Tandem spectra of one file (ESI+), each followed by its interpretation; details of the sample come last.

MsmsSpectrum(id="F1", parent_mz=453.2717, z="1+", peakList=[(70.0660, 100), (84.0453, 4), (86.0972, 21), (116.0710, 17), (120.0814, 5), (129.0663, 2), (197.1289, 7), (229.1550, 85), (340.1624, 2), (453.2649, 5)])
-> Main product ions: 229.1550 C11H21N2O3+, 86.0972 C5H12N+, 70.0660 C4H8N+. Ion formula C22H37N4O6+; adduct and structure open. (p = 1.00). tR 2.0 min.

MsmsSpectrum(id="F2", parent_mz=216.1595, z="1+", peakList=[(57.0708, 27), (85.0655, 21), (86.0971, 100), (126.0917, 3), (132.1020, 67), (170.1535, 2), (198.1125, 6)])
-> Main product ions: 132.1020 C6H14NO2+, 86.0971 C5H12N+, 85.0655 C5H9O+, 57.0708 C4H9+. Likely formula C11H21NO3 ([M+H]+, ion C11H22NO3+). Likely class: Carboxylic acids and derivatives. (p = 0.98). tR 2.3 min.
Ranked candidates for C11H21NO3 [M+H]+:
- 4-methyl-2-(3-methylbutanoylamino)pentanoic acid, CC(C)CC(=O)NC(CC(C)C)C(=O)O (in silico) (0.05)
- 4-methyl-2-(2-methylbutanoylamino)pentanoic acid, CCC(C)C(=O)NC(CC(C)C)C(=O)O (0.05)
- other (0.90)

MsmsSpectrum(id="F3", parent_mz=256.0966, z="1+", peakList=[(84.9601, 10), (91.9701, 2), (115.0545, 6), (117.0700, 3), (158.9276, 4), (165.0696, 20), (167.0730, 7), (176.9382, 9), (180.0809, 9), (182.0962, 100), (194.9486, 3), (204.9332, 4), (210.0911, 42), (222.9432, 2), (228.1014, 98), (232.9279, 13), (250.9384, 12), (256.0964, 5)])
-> Assigned ions: 228.1014 C14H14NO2+, 210.0911 C14H12NO+, 182.0962 C13H12N+, 180.0809 C13H10N+, 165.0696 C13H9+, 115.0545 C9H7+. Likely formula C15H13NO3 ([M+H]+, ion C15H14NO3+). (p = 0.79). tR 2.1 min.
Ranked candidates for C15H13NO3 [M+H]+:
- O=Cc1ccc2n1C(Cc1ccccc1)C(=O)OC2 (0.31)
- other (0.69)

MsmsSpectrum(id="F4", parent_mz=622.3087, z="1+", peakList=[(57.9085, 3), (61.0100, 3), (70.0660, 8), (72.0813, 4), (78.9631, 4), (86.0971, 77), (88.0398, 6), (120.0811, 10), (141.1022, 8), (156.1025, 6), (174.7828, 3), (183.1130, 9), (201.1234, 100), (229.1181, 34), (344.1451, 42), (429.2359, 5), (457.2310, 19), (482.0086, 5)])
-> Peaks explained: 457.2310 C20H33N4O8+, 344.1451 C14H22N3O7+, 229.1181 C10H17N2O4+, 201.1234 C9H17N2O3+, 120.0811 C8H10N+, 86.0971 C5H12N+. Likely formula C29H43N5O10 ([M+H]+, ion C29H44N5O10+). (p = 0.97). tR 2.1 min.

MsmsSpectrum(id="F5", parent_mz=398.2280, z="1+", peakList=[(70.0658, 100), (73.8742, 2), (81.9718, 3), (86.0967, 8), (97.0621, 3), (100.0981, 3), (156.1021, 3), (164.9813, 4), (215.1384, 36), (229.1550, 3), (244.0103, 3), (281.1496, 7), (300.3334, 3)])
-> Main product ions: 215.1384 C10H19N2O3+, 70.0658 C4H8N+. Likely formula C19H31N3O6 ([M+H]+, ion C19H32N3O6+). (p = 0.98). tR 2.3 min.

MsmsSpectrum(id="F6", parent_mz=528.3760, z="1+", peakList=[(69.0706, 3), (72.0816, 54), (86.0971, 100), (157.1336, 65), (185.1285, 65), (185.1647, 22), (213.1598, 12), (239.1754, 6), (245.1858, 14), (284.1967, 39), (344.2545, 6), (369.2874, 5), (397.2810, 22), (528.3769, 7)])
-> Main product ions: 397.2810 C20H37N4O4+, 284.1967 C14H26N3O3+, 185.1285 C9H17N2O2+, 157.1336 C8H17N2O+, 86.0971 C5H12N+, 72.0816 C4H10N+. Likely formula C26H49N5O6 ([M+H]+, ion C26H50N5O6+). Likely class: Carboxylic acids and derivatives. (p = 1.00). tR 2.0 min.

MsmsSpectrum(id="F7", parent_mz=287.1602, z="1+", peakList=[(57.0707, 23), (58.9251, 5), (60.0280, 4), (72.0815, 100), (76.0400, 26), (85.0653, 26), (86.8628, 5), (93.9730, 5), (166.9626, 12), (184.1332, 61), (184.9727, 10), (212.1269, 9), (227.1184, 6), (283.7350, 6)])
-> Peaks explained: 184.1332 C10H18NO2+, 85.0653 C5H9O+, 76.0400 C2H6NO2+, 72.0815 C4H10N+. Likely formula C13H22N2O5 ([M+H]+, ion C13H23N2O5+). Likely class: Carboxylic acids and derivatives. (p = 0.97). tR 2.3 min.

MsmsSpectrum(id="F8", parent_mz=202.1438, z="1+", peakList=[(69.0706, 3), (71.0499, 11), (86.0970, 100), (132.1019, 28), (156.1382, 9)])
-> Assigned ions: 132.1019 C6H14NO2+, 86.0970 C5H12N+, 71.0499 C4H7O+. Likely formula C10H19NO3 ([M+H]+, ion C10H20NO3+). Likely class: Carboxylic acids and derivatives. (p = 1.00). tR 1.9 min.

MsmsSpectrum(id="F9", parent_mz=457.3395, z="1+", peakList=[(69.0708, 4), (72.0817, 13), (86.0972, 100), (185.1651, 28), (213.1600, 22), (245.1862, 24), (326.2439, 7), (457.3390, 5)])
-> Fragments: 185.1651 C10H21N2O+, 86.0972 C5H12N+. Likely formula C23H44N4O5 ([M+H]+, ion C23H45N4O5+). (p = 0.99). tR 1.9 min.

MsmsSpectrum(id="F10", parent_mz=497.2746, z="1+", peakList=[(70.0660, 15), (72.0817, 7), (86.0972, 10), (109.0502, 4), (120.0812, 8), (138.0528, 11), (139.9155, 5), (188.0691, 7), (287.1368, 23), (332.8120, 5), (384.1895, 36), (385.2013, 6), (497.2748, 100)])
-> Fragment formulas: 384.1895 C19H27N3NaO4+, 287.1368 C14H20N2NaO3+, 138.0528 C5H9NNaO2+, 120.0812 C8H10N+, 86.0972 C5H12N+, 70.0660 C4H8N+. Likely formula C25H38N4O5 ([M+Na]+, ion C25H38N4NaO5+). Likely class: Polypeptides. (p = 0.95). tR 1.9 min.
Ranked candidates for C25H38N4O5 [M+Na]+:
- CCC(C)C(NC(=O)C1CCCN1C(=O)C(Cc1ccccc1)NC(=O)C(N)C(C)C)C(=O)O (in silico) (0.07)
- CC(C)CC(NC(=O)C1CCCN1C(=O)C(Cc1ccccc1)NC(=O)C(N)C(C)C)C(=O)O (in silico) (0.06)
- other (0.87)

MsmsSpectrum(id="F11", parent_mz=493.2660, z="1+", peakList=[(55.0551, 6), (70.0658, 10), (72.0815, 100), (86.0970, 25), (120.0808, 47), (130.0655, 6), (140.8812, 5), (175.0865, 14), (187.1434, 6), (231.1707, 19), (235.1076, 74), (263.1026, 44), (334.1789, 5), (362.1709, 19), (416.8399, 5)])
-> Likely formula C24H36N4O7 ([M+H]+, ion C24H37N4O7+). Likely class: Polypeptides. (p = 1.00). tR 1.9 min.

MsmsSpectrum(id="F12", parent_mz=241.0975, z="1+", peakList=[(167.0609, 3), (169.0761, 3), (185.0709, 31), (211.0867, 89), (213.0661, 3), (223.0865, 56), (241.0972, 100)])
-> Fragment formulas: 223.0865 C14H11N2O+, 211.0867 C13H11N2O+. Likely formula C14H12N2O2 ([M+H]+, ion C14H13N2O2+). (p = 1.00). tR 2.3 min.
Ranked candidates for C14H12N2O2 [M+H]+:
- 3-hydroxy-1-(9H-pyrido[3,4-b]indol-1-yl)propan-1-one, O=C(CCO)c1nccc2c1[nH]c1ccccc12 (in silico) (0.21)
- other (0.79)

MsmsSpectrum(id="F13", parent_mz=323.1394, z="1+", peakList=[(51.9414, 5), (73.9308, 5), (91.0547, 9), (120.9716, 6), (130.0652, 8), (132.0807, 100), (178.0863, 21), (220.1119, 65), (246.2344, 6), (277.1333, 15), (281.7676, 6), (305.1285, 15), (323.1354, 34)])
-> Fragment formulas: 305.1285 C19H17N2O2+, 277.1333 C18H17N2O+, 220.1119 C16H14N+, 178.0863 C10H12NO2+, 132.0807 C9H10N+, 91.0547 C7H7+. Likely formula C19H18N2O3 ([M+H]+, ion C19H19N2O3+). (p = 0.90). tR 1.9 min.
Ranked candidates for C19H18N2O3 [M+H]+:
- O=C(CNC(Cc1ccccc1)C(=O)O)c1c[nH]c2ccccc12 (in silico) (0.19)
- other (0.81)

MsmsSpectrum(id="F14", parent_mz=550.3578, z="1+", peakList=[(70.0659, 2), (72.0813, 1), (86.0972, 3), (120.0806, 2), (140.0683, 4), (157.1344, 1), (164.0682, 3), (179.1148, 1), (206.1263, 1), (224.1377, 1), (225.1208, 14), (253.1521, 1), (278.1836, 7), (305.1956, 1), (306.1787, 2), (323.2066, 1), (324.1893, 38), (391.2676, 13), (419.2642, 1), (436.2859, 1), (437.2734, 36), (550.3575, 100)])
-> Likely formula C26H49N5O6 ([M+Na]+, ion C26H49N5NaO6+). Likely class: Carboxylic acids and derivatives. (p = 0.99). tR 2.0 min.

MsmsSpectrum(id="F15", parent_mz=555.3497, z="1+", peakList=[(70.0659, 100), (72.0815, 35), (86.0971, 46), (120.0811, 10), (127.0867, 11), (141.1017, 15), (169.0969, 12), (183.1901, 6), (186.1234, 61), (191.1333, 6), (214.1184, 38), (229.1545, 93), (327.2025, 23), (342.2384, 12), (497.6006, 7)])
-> Peaks explained: 229.1545 C11H21N2O3+, 186.1234 C8H16N3O2+, 86.0971 C5H12N+, 70.0659 C4H8N+. Likely formula C26H46N6O7 ([M+H]+, ion C26H47N6O7+). (p = 0.97). tR 1.9 min.

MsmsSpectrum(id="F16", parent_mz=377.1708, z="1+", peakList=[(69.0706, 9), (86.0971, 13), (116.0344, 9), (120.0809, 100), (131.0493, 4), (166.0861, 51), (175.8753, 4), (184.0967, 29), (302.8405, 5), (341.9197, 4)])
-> Fragments: 166.0861 C9H12NO2+, 120.0809 C8H10N+. Likely formula C19H24N2O6 ([M+H]+, ion C19H25N2O6+). Likely class: Carboxylic acids and derivatives. (p = 0.99). tR 2.2 min.
Ranked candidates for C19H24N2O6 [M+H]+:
- CCC(C)C(NC(=O)C=CC(=O)O)C(=O)NC(Cc1ccccc1)C(=O)O (in silico) (0.10)
- other (0.90)

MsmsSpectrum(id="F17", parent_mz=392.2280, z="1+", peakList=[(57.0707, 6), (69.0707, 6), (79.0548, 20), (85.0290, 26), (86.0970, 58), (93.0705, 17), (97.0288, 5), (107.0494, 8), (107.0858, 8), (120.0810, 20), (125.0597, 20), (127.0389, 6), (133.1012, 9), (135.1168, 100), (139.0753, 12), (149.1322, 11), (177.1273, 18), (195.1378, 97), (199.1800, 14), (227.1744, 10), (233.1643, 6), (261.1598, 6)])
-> Fragments: 195.1378 C12H19O2+, 177.1273 C12H17O+, 135.1168 C10H15+, 125.0597 C7H9O2+, 85.0290 C4H5O2+, 79.0548 C6H7+. Ion formula C18H34NO8+; adduct and structure open. Likely class: Fatty Acyls. (p = 1.00). tR 1.9 min.

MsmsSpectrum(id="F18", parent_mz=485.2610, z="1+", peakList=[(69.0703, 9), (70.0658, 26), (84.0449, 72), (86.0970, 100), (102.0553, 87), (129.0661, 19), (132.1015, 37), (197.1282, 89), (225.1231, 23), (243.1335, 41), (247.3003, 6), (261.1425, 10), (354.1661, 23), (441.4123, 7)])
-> Fragments: 243.1335 C11H19N2O4+, 197.1282 C10H17N2O2+, 132.1015 C6H14NO2+, 102.0553 C4H8NO2+, 86.0970 C5H12N+, 84.0449 C4H6NO+. Likely formula C22H36N4O8 ([M+H]+, ion C22H37N4O8+). Likely class: Polypeptides. (p = 0.91). tR 1.9 min.

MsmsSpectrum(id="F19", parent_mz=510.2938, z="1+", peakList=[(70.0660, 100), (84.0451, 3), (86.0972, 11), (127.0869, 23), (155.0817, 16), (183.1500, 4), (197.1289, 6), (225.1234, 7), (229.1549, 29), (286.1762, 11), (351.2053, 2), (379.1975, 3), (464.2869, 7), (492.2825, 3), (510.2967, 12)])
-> Peaks explained: 286.1762 C13H24N3O4+, 229.1549 C11H21N2O3+, 155.0817 C7H11N2O2+, 127.0869 C6H11N2O+, 86.0972 C5H12N+, 70.0660 C4H8N+. Likely formula C24H39N5O7 ([M+H]+, ion C24H40N5O7+). Likely class: Polypeptides. (p = 0.99). tR 1.9 min.

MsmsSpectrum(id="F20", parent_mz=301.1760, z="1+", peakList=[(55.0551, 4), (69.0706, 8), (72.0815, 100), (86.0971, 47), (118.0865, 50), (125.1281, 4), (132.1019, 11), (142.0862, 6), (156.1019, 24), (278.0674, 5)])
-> Peaks explained: 156.1019 C8H14NO2+, 132.1019 C6H14NO2+, 118.0865 C5H12NO2+, 86.0971 C5H12N+, 72.0815 C4H10N+, 69.0706 C5H9+. Likely formula C14H24N2O5 ([M+H]+, ion C14H25N2O5+). Likely class: Carboxylic acids and derivatives. (p = 0.96). tR 2.0 min.

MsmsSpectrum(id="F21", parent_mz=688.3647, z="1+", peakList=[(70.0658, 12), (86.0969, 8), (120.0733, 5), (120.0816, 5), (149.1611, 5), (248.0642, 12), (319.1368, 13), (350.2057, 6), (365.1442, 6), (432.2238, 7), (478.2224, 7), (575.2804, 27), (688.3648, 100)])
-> Likely formula C31H51N7O9 ([M+Na]+, ion C31H51N7NaO9+). Another ion of the same compound would help confirm this. (p = 0.92). tR 2.1 min.

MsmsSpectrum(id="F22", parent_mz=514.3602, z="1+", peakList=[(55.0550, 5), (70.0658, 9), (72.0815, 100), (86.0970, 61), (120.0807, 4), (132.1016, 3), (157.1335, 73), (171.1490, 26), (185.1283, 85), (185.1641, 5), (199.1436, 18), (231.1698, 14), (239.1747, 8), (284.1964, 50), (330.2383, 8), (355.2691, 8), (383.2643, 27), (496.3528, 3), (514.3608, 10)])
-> Fragment formulas: 185.1283 C9H17N2O2+, 157.1335 C8H17N2O+, 72.0815 C4H10N+. Likely formula C25H47N5O6 ([M+H]+, ion C25H48N5O6+). (p = 1.00). tR 1.9 min.

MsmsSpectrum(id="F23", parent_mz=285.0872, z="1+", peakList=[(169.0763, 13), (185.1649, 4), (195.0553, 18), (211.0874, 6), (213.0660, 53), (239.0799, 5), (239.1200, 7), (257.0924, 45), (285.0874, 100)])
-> Fragment formulas: 257.0924 C14H13N2O3+, 213.0660 C12H9N2O2+, 211.0874 C13H11N2O+, 195.0553 C12H7N2O+, 169.0763 C11H9N2+. Likely formula C15H12N2O4 ([M+H]+, ion C15H13N2O4+). Likely class: Harmala alkaloids. (p = 0.98). tR 2.2 min.
Ranked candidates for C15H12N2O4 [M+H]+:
- O=C(O)c1cc2c([nH]c3ccccc32)c(C(=O)CCO)n1 (in silico) (0.12)
- CC(O)C(=O)c1nc(C(=O)O)cc2c1[nH]c1ccccc12 (in silico) (0.03)
- O=C(CC(O)C(=O)O)c1nccc2c1[nH]c1ccccc12 (in silico) (0.03)
- other (0.82)

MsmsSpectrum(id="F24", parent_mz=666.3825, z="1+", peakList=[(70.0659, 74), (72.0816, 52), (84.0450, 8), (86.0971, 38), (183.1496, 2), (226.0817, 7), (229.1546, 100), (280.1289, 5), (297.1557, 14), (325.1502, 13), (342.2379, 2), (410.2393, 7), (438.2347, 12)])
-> Fragments: 438.2347 C20H32N5O6+, 229.1546 C11H21N2O3+, 86.0971 C5H12N+, 84.0450 C4H6NO+, 72.0816 C4H10N+, 70.0659 C4H8N+. Likely formula C31H51N7O9 ([M+H]+, ion C31H52N7O9+). (p = 0.98). tR 2.1 min.

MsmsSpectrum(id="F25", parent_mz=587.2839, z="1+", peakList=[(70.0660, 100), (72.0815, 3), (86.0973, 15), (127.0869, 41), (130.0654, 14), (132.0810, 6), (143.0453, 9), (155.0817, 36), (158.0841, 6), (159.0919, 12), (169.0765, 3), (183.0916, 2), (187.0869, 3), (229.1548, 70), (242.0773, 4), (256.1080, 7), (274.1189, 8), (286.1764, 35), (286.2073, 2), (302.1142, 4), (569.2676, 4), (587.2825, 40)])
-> Fragment formulas: 229.1548 C11H21N2O3+, 155.0817 C7H11N2O2+, 127.0869 C6H11N2O+, 70.0660 C4H8N+. Likely formula C28H38N6O8 ([M+H]+, ion C28H39N6O8+). Likely class: Polypeptides. (p = 1.00). tR 1.9 min.
Ranked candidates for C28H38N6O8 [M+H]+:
- CCC(C)C(NC(=O)C1CCCN1C(=O)CNC(=O)C(Cc1c[nH]c2ccccc12)NC(=O)C(N)CC(=O)O)C(=O)O (in silico) (0.09)
- CC(C)CC(NC(=O)C1CCCN1C(=O)CNC(=O)C(Cc1c[nH]c2ccccc12)NC(=O)C(N)CC(=O)O)C(=O)O (in silico) (0.05)
- other (0.86)

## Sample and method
Sample origin: Solanum tuberosum
Acquired on: Orbitrap
Material: tuber skin (periderm)
Extract: methanol with 1% acetic acid
Tags: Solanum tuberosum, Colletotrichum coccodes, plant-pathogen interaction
